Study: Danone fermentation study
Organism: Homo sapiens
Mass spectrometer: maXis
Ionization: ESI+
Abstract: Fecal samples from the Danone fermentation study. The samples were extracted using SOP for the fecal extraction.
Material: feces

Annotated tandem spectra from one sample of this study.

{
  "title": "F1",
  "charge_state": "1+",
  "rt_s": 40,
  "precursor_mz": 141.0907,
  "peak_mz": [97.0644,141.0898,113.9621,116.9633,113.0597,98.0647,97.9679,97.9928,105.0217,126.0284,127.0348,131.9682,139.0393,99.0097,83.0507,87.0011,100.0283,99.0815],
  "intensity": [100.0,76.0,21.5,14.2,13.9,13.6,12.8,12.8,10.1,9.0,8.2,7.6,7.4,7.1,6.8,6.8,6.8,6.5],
  "ion": ["C6H9O+ loss of C2H4O","C8H13O2+ precursor","","","C6H9O2+ loss of C2H4","","","","","","","","","","","","",""]
}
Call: The ion is C8H13O2+. Confidence 0.92.

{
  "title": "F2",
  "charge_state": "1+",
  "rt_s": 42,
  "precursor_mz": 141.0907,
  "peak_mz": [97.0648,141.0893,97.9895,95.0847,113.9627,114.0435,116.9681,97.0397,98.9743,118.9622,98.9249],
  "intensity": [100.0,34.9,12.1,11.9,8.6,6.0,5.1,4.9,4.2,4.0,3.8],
  "ion": ["C6H9O+ loss of C2H4O","C8H13O2+ precursor","","C7H11+ loss of CH2O2","","","","","","",""]
}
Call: The ion is C8H13O2+. Confidence 0.94.

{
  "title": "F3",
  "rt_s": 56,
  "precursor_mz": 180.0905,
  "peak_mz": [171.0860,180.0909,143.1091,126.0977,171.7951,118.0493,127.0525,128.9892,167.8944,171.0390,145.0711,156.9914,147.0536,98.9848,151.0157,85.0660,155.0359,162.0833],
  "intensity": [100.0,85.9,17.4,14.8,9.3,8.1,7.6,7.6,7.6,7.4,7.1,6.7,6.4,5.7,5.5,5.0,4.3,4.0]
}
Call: Not annotated.

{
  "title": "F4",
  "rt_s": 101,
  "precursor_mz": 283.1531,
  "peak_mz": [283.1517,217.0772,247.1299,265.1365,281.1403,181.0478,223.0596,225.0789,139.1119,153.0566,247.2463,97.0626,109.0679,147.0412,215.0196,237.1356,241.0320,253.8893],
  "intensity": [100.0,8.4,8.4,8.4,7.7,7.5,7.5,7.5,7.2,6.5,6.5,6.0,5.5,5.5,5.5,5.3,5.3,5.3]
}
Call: No confident match or formula.

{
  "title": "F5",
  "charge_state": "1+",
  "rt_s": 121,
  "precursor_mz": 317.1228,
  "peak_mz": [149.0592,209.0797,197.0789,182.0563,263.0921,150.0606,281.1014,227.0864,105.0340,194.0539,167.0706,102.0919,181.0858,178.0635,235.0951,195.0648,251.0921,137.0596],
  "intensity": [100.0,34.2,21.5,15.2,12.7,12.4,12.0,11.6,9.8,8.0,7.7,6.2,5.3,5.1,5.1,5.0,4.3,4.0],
  "ion": ["C9H9O2+","C11H13O4+","","C9H10O4+•","","","C14H17O6+ loss of 2 H2O","","C7H5O+","","C9H11O3+","","C10H13O3+","","","C10H11O4+","C13H15O5+ loss of CH6O3",""]
}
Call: The ion is C14H21O8+. Possibly formed in the source. Confidence 0.98.
